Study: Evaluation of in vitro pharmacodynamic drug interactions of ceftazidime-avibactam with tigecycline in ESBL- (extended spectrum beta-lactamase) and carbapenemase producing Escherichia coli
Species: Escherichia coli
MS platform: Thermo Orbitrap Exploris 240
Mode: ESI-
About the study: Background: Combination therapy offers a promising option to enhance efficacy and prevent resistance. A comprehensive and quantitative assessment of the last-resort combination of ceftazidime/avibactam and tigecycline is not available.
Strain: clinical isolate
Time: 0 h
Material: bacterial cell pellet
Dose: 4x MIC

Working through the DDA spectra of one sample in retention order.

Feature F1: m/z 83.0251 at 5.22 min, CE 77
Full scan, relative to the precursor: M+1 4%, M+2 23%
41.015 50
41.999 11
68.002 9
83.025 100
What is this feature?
Likely formula C3H4N2O ([M-H]-, ion C3H3N2O-). Estimated probability 0.99.
Chance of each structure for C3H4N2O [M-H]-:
  N-cyanoacetamide, CC(=O)NC#N (0.30)
  not listed (0.70)
Fragment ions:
  83.025: precursor
  68.002: C2N2O-•
  41.999: CNO- loss of C2H3N

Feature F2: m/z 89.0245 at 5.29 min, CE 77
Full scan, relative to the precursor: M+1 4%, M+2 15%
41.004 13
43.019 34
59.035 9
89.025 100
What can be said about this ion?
Composition C3H5O3-; not identified further. Estimated probability 1.00.
Fragment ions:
  89.025: precursor
  43.019: C2H3O- loss of CH2O2
  41.004: C2HO- loss of CH4O2

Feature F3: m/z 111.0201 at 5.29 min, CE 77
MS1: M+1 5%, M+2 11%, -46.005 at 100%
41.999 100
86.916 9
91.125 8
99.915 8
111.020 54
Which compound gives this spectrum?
Composition C4H3N2O2-; not identified further. Estimated probability 1.00.
Fragment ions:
  111.020: precursor
  41.999: CNO- loss of C3H3NO

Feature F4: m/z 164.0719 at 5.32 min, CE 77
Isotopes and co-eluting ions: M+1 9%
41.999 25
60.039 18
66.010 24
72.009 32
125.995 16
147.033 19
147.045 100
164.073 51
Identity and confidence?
Best structure, with high confidence: Phenylalanine, NC(Cc1ccccc1)C(=O)O (C9H11NO2, [M-H]-). Estimated probability 0.95.
Chance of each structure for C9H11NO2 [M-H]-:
  Phenylalanine, NC(Cc1ccccc1)C(=O)O (0.95)
  not listed (0.05)
Fragment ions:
  164.073: precursor
  147.045: C9H7O2- loss of NH3
  72.009: C2H2NO2- loss of C7H8
  41.999: CNO-

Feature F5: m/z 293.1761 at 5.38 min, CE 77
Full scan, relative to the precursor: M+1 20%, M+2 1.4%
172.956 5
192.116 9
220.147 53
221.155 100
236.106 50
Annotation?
Formula only (level 4): ion C17H25O4-; adduct uncertain.
Fragment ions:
  236.106: C13H16O4-•
  221.155: C14H21O2- loss of C3H4O2
  220.147: C14H20O2-•

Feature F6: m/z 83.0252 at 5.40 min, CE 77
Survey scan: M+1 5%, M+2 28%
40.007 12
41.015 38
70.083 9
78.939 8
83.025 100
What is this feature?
Composition C3H3N2O-; not identified further. Estimated probability 1.00.
Chance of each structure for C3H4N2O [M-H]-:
  1,3-Dihydroimidazol-2-one, O=c1[nH]cc[nH]1 (0.28)
  4H-1,3-oxazol-5-imine, N=C1CN=CO1 (0.06)
  Cyanoacetamide, N#CCC(N)=O (0.06)
  not listed (0.60)

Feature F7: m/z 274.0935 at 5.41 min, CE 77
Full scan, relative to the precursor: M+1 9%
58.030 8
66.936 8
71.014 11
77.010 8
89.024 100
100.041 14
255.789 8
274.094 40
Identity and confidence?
Likely formula C11H17NO7 ([M-H]-, ion C11H16NO7-). Estimated probability 0.95.
Chance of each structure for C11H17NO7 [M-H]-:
  CC(O)=NC1C2OCC(O2)C(O)C1OC(C)C(=O)O (0.43)
  CC(=O)NC1C2COC(O2)C(O)C1OC(C)C(=O)O (0.06)
  not listed (0.51)
Fragment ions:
  274.094: precursor
  100.041: C4H6NO2-
  89.024: C3H5O3-
  71.014: C3H3O2-
  58.030: C2H4NO-

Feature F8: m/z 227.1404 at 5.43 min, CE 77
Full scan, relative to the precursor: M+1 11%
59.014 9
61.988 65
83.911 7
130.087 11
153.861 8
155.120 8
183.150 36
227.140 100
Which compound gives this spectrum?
Composition C11H19N2O3-; not identified further. Estimated probability 0.99.
Fragment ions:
  227.140: precursor
  183.150: C10H19N2O- loss of CO2
  155.120: C8H15N2O- loss of C3H4O2
  130.087: C6H12NO2- loss of C5H7NO
  59.014: C2H3O2-

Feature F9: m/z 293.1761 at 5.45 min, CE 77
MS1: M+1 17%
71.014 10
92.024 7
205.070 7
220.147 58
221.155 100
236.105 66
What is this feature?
Formula C15H22O2 ([M+CH3COO]-), rings plus double bonds: 5. No structure assigned.
Fragment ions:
  236.105: C13H16O4-•
  221.155: C14H21O2- loss of C3H4O2
  220.147: C14H20O2-•
  71.014: C3H3O2-

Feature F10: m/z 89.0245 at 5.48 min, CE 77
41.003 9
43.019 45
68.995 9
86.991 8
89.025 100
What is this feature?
Composition C3H5O3-; not identified further. Estimated probability 1.00.
Fragment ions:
  89.025: precursor
  43.019: C2H3O- loss of CH2O2
  41.003: C2HO- loss of CH4O2

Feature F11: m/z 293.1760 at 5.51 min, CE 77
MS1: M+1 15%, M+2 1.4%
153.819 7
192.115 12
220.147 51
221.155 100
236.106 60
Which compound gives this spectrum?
Level 4: C17H25O4-.
Fragment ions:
  236.106: C13H16O4-•
  221.155: C14H21O2- loss of C3H4O2
  220.147: C14H20O2-•
  192.115: C12H16O2-•

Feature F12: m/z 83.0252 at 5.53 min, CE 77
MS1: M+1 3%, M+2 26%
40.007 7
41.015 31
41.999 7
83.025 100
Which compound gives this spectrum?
Likely formula C3H4N2O ([M-H]-, ion C3H3N2O-). Estimated probability 0.96.
Chance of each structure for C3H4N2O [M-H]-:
  N-cyanoacetamide, CC(=O)NC#N (0.25)
  not listed (0.75)
Fragment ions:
  83.025: precursor
  41.999: CNO- loss of C2H3N

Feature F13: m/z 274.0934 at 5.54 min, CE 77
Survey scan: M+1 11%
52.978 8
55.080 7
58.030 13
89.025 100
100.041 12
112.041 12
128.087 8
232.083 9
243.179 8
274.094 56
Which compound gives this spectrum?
Likely formula C11H17NO7 ([M-H]-, ion C11H16NO7-). Estimated probability 0.94.
Chance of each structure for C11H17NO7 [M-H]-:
  CC(O)=NC1C2OCC(O2)C(O)C1OC(C)C(=O)O (0.43)
  CC(=O)NC1C2COC(O2)C(O)C1OC(C)C(=O)O (0.06)
  not listed (0.51)
Fragment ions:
  274.094: precursor
  232.083: C9H14NO6- loss of C2H2O
  112.041: C5H6NO2-
  100.041: C4H6NO2-
  89.025: C3H5O3-
  58.030: C2H4NO-

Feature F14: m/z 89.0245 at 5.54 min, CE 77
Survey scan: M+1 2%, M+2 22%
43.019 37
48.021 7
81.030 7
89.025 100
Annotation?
Composition C3H5O3-; not identified further. Estimated probability 1.00.
Fragment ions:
  89.025: precursor
  43.019: C2H3O- loss of CH2O2

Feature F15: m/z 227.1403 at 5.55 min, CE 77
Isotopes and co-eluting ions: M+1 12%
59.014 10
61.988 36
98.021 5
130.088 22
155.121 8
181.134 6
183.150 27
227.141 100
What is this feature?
Composition C11H19N2O3-; not identified further. Estimated probability 0.99.
Fragment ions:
  227.141: precursor
  183.150: C10H19N2O- loss of CO2
  130.088: C6H12NO2- loss of C5H7NO
  59.014: C2H3O2-

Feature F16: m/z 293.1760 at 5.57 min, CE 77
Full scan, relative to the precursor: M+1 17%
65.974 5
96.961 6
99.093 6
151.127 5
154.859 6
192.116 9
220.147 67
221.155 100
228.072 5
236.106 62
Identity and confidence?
Formula only (level 4): ion C17H25O4-; adduct uncertain.
Fragment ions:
  236.106: C13H16O4-•
  221.155: C14H21O2- loss of C3H4O2
  220.147: C14H20O2-•

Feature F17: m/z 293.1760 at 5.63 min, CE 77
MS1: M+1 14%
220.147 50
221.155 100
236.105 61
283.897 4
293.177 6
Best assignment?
Likely formula C17H26O4 ([M-H]-, ion C17H25O4-). Estimated probability 0.97.
Chance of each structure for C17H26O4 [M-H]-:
  CC(C)(C)C1=CC(O)(CCC(=O)O)C=C(C(C)(C)C)C1=O (0.36)
  CCOC(=O)C1=CC(O)(C(C)(C)C)C(=O)C(C(C)(C)C)=C1 (0.04)
  (3,5-ditert-butyl-4-hydroxyphenyl) 3-hydroxypropanoate, CC(C)(C)c1cc(OC(=O)CCO)cc(C(C)(C)C)c1O (0.04)
  not listed (0.56)
Fragment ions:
  293.177: precursor
  236.105: C13H16O4-•
  221.155: C14H21O2- loss of C3H4O2
  220.147: C14H20O2-•

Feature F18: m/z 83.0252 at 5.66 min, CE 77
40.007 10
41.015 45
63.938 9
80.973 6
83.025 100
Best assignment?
Composition C3H3N2O-; not identified further. Estimated probability 1.00.
Chance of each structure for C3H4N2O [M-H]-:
  1,3-Dihydroimidazol-2-one, O=c1[nH]cc[nH]1 (0.28)
  4H-1,3-oxazol-5-imine, N=C1CN=CO1 (0.05)
  Cyanoacetamide, N#CCC(N)=O (0.04)
  not listed (0.63)

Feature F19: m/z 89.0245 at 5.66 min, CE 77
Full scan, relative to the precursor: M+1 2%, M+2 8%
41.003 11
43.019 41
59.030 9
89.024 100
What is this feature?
Composition C3H5O3-; not identified further. Estimated probability 1.00.
Fragment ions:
  89.024: precursor
  43.019: C2H3O- loss of CH2O2
  41.003: C2HO- loss of CH4O2

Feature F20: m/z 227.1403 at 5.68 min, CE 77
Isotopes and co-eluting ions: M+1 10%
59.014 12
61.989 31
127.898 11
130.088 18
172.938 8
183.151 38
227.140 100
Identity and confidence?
Composition C11H19N2O3-; not identified further. Estimated probability 0.99.
Fragment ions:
  227.140: precursor
  183.151: C10H19N2O- loss of CO2
  130.088: C6H12NO2- loss of C5H7NO
  59.014: C2H3O2-

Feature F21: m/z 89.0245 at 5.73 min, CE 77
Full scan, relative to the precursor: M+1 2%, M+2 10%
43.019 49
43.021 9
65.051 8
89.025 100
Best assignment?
Composition C3H5O3-; not identified further. Estimated probability 1.00.
Fragment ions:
  89.025: precursor
  43.019: C2H3O- loss of CH2O2

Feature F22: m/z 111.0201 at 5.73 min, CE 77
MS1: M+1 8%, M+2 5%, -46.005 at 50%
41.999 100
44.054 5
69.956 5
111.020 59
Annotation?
Composition C4H3N2O2-; not identified further. Estimated probability 1.00.
Fragment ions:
  111.020: precursor
  41.999: CNO- loss of C3H3NO

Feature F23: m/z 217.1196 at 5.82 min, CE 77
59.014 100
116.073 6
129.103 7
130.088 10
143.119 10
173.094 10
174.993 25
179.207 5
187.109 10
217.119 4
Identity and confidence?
Composition C9H17N2O4-; not identified further. Estimated probability 0.99.
Fragment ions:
  217.119: precursor
  187.109: C8H15N2O3- loss of CH2O
  173.094: C7H13N2O3- loss of C2H4O
  143.119: C7H15N2O- loss of C2H2O3
  130.088: C6H12NO2- loss of C3H5NO2
  129.103: C6H13N2O- loss of C3H4O3
  116.073: C5H10NO2-
  59.014: C2H3O2-

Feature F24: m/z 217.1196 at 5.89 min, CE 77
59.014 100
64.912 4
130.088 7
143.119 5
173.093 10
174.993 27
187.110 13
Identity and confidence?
Composition C9H17N2O4-; not identified further. Estimated probability 0.99.
Fragment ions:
  187.110: C8H15N2O3- loss of CH2O
  173.093: C7H13N2O3- loss of C2H4O
  143.119: C7H15N2O- loss of C2H2O3
  130.088: C6H12NO2- loss of C3H5NO2
  59.014: C2H3O2-

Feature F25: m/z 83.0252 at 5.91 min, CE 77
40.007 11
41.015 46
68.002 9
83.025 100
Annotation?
Likely formula C3H4N2O ([M-H]-, ion C3H3N2O-). Estimated probability 0.99.
Chance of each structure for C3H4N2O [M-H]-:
  N-cyanoacetamide, CC(=O)NC#N (0.43)
  not listed (0.57)
Fragment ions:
  83.025: precursor
  68.002: C2N2O-•

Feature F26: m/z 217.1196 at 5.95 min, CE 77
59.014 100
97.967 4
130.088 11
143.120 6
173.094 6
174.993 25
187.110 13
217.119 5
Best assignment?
Composition C9H17N2O4-; not identified further. Estimated probability 0.99.
Fragment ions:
  217.119: precursor
  187.110: C8H15N2O3- loss of CH2O
  173.094: C7H13N2O3- loss of C2H4O
  143.120: C7H15N2O- loss of C2H2O3
  130.088: C6H12NO2- loss of C3H5NO2
  59.014: C2H3O2-

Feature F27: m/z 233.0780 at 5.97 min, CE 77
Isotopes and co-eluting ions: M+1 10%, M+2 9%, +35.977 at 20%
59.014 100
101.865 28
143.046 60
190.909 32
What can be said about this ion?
Composition C8H13N2O6-; not identified further. Estimated probability 0.95.
Chance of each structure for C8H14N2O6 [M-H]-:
  O=C(C=CNC1OC(CO)C(O)C1O)NO (0.06)
  CC(=O)NC1C(=NO)OC(CO)C(O)C1O (0.04)
  not listed (0.90)
Fragment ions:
  143.046: C5H7N2O3- loss of C3H6O3
  59.014: C2H3O2-

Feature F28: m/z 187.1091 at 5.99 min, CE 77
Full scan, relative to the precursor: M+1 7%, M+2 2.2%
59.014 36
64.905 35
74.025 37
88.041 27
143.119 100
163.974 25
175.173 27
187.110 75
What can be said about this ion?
Likely formula C8H16N2O3 ([M-H]-, ion C8H15N2O3-). Estimated probability 0.94.
Fragment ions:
  187.110: precursor
  143.119: C7H15N2O- loss of CO2
  88.041: C3H6NO2- loss of C5H9NO
  74.025: C2H4NO2-
  59.014: C2H3O2-

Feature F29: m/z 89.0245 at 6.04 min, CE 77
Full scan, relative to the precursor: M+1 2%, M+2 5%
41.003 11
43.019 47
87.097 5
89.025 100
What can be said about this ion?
Composition C3H5O3-; not identified further. Estimated probability 1.00.
Fragment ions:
  89.025: precursor
  43.019: C2H3O- loss of CH2O2
  41.003: C2HO- loss of CH4O2

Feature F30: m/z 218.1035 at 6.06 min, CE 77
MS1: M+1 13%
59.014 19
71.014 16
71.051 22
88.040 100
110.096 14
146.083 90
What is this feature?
Neutral formula C9H17NO5 ([M-H]-); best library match pantothenic acid, SMILES CC(C)(CO)C(O)C(=O)NCCC(=O)O.
Fragment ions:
  146.083: C6H12NO3- (piece *NC(=O)C(O)C(C)(C)CO)
  88.040: C3H6NO2-
  71.051: C4H7O- (piece *C(C)(C)CO)
  71.014: C3H3O2-
  59.014: C2H3O2- acetate or sugar cross-ring ion

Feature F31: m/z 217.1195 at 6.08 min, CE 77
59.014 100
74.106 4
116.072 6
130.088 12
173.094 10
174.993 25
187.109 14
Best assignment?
Composition C9H17N2O4-; not identified further. Estimated probability 0.99.
Fragment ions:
  187.109: C8H15N2O3- loss of CH2O
  173.094: C7H13N2O3- loss of C2H4O
  130.088: C6H12NO2- loss of C3H5NO2
  116.072: C5H10NO2-
  59.014: C2H3O2-

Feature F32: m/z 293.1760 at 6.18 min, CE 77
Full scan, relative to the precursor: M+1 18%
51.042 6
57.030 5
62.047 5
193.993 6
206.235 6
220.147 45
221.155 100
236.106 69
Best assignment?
Precursor ion composition C17H25O4-; no structure assigned.
Fragment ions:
  236.106: C13H16O4-•
  221.155: C14H21O2- loss of C3H4O2
  220.147: C14H20O2-•

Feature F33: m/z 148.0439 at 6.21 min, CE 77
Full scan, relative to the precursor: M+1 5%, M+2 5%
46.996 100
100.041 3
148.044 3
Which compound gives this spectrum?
Best structure, with high confidence: Methionine, CSCCC(N)C(=O)O (C5H11NO2S, [M-H]-). Likely class: Carboxylic acids and derivatives. Estimated probability 0.90.
Chance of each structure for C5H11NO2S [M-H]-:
  Methionine, CSCCC(N)C(=O)O (0.90)
  not listed (0.10)
Fragment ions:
  148.044: precursor
  46.996: CH3S-

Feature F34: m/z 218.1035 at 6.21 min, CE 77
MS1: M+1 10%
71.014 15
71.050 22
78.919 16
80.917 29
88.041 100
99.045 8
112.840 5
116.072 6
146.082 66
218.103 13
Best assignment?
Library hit: pantothenic acid; C9H17NO5; [M-H]-; CC(C)(CO)C(O)C(=O)NCCC(=O)O.
Fragment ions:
  218.103: precursor
  146.082: C6H12NO3- (piece *NC(=O)C(O)C(C)(C)CO)
  116.072: C5H10NO2-
  99.045: C5H7O2-
  88.041: C3H6NO2-
  71.050: C4H7O- (piece *C(C)(C)CO)
  71.014: C3H3O2-

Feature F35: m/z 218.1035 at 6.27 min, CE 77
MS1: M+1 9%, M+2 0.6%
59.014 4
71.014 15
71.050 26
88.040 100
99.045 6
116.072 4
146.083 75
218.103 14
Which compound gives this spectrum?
[M-H]-, C9H17NO5, CC(C)(CO)C(O)C(=O)NCCC(=O)O, pantothenic acid [level 2].
Fragment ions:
  218.103: precursor
  146.083: C6H12NO3- (piece *NC(=O)C(O)C(C)(C)CO)
  116.072: C5H10NO2-
  99.045: C5H7O2-
  88.040: C3H6NO2-
  71.050: C4H7O- (piece *C(C)(C)CO)
  71.014: C3H3O2-
  59.014: C2H3O2- acetate or sugar cross-ring ion

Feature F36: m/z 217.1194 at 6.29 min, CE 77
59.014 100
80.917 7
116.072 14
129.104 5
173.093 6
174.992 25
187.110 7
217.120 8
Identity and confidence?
Composition C9H17N2O4-; not identified further. Estimated probability 0.99.
Fragment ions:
  217.120: precursor
  173.093: C7H13N2O3- loss of C2H4O
  129.104: C6H13N2O- loss of C3H4O3
  116.072: C5H10NO2-
  59.014: C2H3O2-

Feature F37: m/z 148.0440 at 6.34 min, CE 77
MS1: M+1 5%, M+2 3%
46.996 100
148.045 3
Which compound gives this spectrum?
Best structure, with high confidence: Methionine, CSCCC(N)C(=O)O (C5H11NO2S, [M-H]-). Estimated probability 0.90.
Chance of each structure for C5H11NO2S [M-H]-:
  Methionine, CSCCC(N)C(=O)O (0.90)
  not listed (0.10)
Fragment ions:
  148.045: precursor
  46.996: CH3S-

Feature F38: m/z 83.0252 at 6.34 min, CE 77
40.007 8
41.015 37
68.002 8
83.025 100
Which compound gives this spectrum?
Likely formula C3H4N2O ([M-H]-, ion C3H3N2O-). Estimated probability 0.99.
Chance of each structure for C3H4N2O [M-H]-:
  N-cyanoacetamide, CC(=O)NC#N (0.43)
  not listed (0.57)
Fragment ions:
  83.025: precursor
  68.002: C2N2O-•
